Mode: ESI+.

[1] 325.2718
55.0556: 307 (C4H7+)
57.0344: 607 (C3H5O+)
57.0689: 395 (C4H9+)
59.0491: 133 (C3H7O+)
67.0562: 228
69.0330: 187 (C4H5O+)
69.0701: 999 (C5H9+)
70.0727: 89
71.0488: 225 (C4H7O+)
73.0935: 69
79.0525: 55 (C6H7+)
81.0697: 378 (C6H9+)
82.0702: 85
83.0846: 514 (C6H11+)
85.0651: 63 (C5H9O+)
85.0995: 167 (C6H13+)
95.0836: 695
96.0864: 83
97.0649: 214 (C6H9O+)
97.1007: 199 (C7H13+)
107.0841: 251 (C8H11+)
109.0988: 219
111.0782: 207
111.1155: 66 (C8H15+)
115.0721: 51
121.1014: 358 (C9H13+)
122.1059: 111
135.1186: 151
149.1334: 161 (C11H17+)
163.1460: 104 (C12H19+)
165.1639: 51 (C12H21+)
197.0961: 79
210.0970: 67
233.2348: 53
282.1447: 47
325.2761: 257 (precursor)
Call: Ion formula C20H37O3+; adduct and structure open. Class: Glycerolipids. May be an in-source fragment. Elutes at 2.2 min.

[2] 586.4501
58.0737: 8
71.0871: 5
73.0643: 14 (C4H9O+)
83.0855: 9 (C6H11+)
85.0663: 5
85.0982: 12
89.0581: 58 (C4H9O2+)
90.0589: 10
99.1126: 6
133.0854: 53 (C6H13O3+)
162.1204: 6
177.1091: 54
199.2058: 7 (C13H27O+)
221.1412: 15
243.2300: 15 (C15H31O2+)
265.1614: 12 (C12H25O6+)
287.2589: 11 (C17H35O3+)
309.1874: 7 (C14H29O7+)
353.2183: 7
415.2467: 9
525.3987: 10 (C27H57O9+ (C2H7NO lost))
569.4276: 124 (C29H61O10+ (NH3 lost))
570.4267: 37
586.4537: 999 (precursor)
Call: Likely formula C29H60O10 ([M+NH4]+, ion C29H64NO10+). Class: Organooxygen compounds. Elutes at 2.5 min.
Structure candidates for C29H60O10 [M+NH4]+, most likely first: CCCCCCCCCCCOCCOCCOCCOCCOCCOCCOCCOCCOCCO (49%); other (51%)

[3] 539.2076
89.0595: 14
195.0613: 593 (C8H12NaO4+)
196.0626: 74
197.0635: 20
199.1670: 16
281.0992: 999
281.1794: 10
282.1017: 158
289.1541: 10
325.2630: 14
367.0941: 10
367.1355: 487
368.1385: 83
370.1386: 11
453.1726: 112
454.1719: 19
521.3039: 12
539.2130: 58 (precursor)
Call: Ion formula C24H36NaO12+; adduct and structure open. Elutes at 2.2 min.

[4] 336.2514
71.0141: 51 (C3H3O2+)
71.0841: 99 (C5H11+)
81.0806: 49
82.0681: 78
84.0918: 50
86.0967: 37 (C5H12N+)
95.0923: 46
96.0795: 116 (C6H10N+)
109.0648: 230 (C7H9O+)
110.1019: 69
122.0553: 54
122.0960: 51 (C8H12N+)
125.0992: 72
126.0931: 156
127.0905: 121
149.0927: 38
151.0701: 37
152.0721: 554
153.0772: 185
168.1004: 402 (C9H14NO2+)
169.1025: 37
172.0733: 46
211.1666: 286 (C13H23O2+)
212.1665: 36
265.1747: 135
272.2512: 38
289.2141: 173 (C19H29O2+ (CH5NO lost))
290.2495: 115 (C19H32NO+ (CH2O2 lost))
291.1966: 62 (C18H27O3+ (C2H7N lost))
291.2274: 141
293.2233: 146
307.2308: 67
318.2417: 918 (C20H32NO2+ (H2O lost))
319.2143: 71
319.2434: 193
336.2552: 999 (precursor)
Call: Ion formula C20H34NO3+; adduct and structure open. Elutes at 2.1 min.

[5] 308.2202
55.0535: 479 (C4H7+)
56.0463: 154
57.0359: 150
57.0699: 732 (C4H9+)
59.0490: 303 (C3H7O+)
67.0411: 146
67.0505: 237
69.0716: 188
79.0527: 333 (C6H7+)
80.0571: 518
81.0692: 999 (C6H9+)
82.0658: 333
84.0800: 988
91.0501: 195
93.0706: 178 (C7H9+)
95.0527: 213
96.0828: 237
97.0990: 147
106.0766: 183
107.0882: 218
109.0632: 901 (C7H9O+)
113.0661: 161
117.0719: 207
126.0917: 744
132.0852: 151
133.0503: 126
135.0829: 184
146.0568: 277
147.0977: 154
151.0961: 210
234.1860: 336 (C15H24NO+ (C3H6O2 lost))
247.0800: 171
249.1482: 186 (C15H21O3+ (C3H9N lost))
261.1876: 175
263.1975: 413 (C17H27O2+ (CH3NO lost))
290.2083: 322 (C18H28NO2+ (H2O lost))
Call: Ion formula C18H30NO3+; adduct and structure open. Elutes at 1.9 min.

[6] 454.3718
57.0694: 45 (C4H9+)
59.0454: 16
71.0858: 35
71.9449: 16
73.0662: 13
85.0983: 13
89.0594: 203 (C4H9O2+)
91.0637: 11
100.1240: 12
131.0706: 11
133.0832: 132
134.0849: 17
151.0931: 15
155.1808: 29
177.1117: 41 (C8H17O4+)
195.1189: 20
239.1473: 27
243.2285: 19
245.2456: 11
265.1526: 17
283.1749: 127 (C12H27O7+)
284.1661: 13
437.3472: 999 (C23H49O7+ (NH3 lost))
438.3534: 315
439.3484: 78
440.3511: 22
454.3757: 489 (precursor)
Call: Likely formula C23H48O7 ([M+NH4]+, ion C23H52NO7+). Class: Organooxygen compounds. Elutes at 2.5 min.
Structure candidates for C23H48O7 [M+NH4]+, most likely first: CCCCCCCCCCCOCCOCCOCCOCCOCCOCCO (50%); other (50%)

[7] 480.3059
62.0592: 31
216.0597: 13
308.2889: 20
339.2897: 999 (C21H39O3+)
340.2930: 227
341.2673: 17
341.2898: 13
462.3047: 24
463.2932: 14
480.3081: 187 (precursor)
Call: Fragments are those of a lysophosphatidylethanolamine. Mass fits LPE 18:1, C23H46NO7P, as [M+H]+. Elutes at 2.3 min.

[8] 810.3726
69.0325: 409 (C4H5O+)
87.0410: 47
155.0690: 999 (C8H11O3+)
156.0763: 83
173.0790: 325 (C8H13O4+)
241.1027: 652 (C19H13+)
243.1048: 78
259.1119: 46 (C19H15O+)
260.1301: 104
277.1188: 67 (C19H17O2+)
327.1400: 252
345.1541: 462 (C16H25O8+)
346.1625: 120 (C19H24NO5+)
363.1597: 244 (C23H23O4+)
413.1898: 83 (C31H25O+)
431.1867: 508
432.1856: 211 (C19H30NO10+)
449.1966: 141 (C20H33O11+)
450.1996: 71 (C19H32NO11+)
517.2364: 139
518.2216: 50 (C23H36NO12+)
519.2285: 101 (C20H39O15+)
520.2063: 57
535.2376: 69 (C24H39O13+)
604.2548: 56 (C27H42NO14+)
621.2791: 88 (C28H45O15+)
622.2723: 74 (C27H44NO15+)
689.2930: 59 (C32H49O16+)
708.3251: 47
738.4445: 74
775.3537: 72
793.3436: 121 (C36H57O19+ (NH3 lost))
793.3746: 95
794.3623: 60
795.3419: 46
810.3825: 160
Call: Ion formula C36H60NO19+; adduct and structure open. Elutes at 2.1 min.

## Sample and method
Organism: Antarctic bacteria
MS platform: Agilent QTOF
Preparation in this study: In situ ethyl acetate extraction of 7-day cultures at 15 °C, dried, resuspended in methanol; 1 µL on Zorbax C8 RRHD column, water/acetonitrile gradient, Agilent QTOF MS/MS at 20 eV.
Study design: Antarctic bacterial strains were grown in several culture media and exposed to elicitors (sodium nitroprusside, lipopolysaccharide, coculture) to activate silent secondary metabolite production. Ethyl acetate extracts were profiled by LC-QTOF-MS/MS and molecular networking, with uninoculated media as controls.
Treatment: sodium nitroprusside (SNP)
Project: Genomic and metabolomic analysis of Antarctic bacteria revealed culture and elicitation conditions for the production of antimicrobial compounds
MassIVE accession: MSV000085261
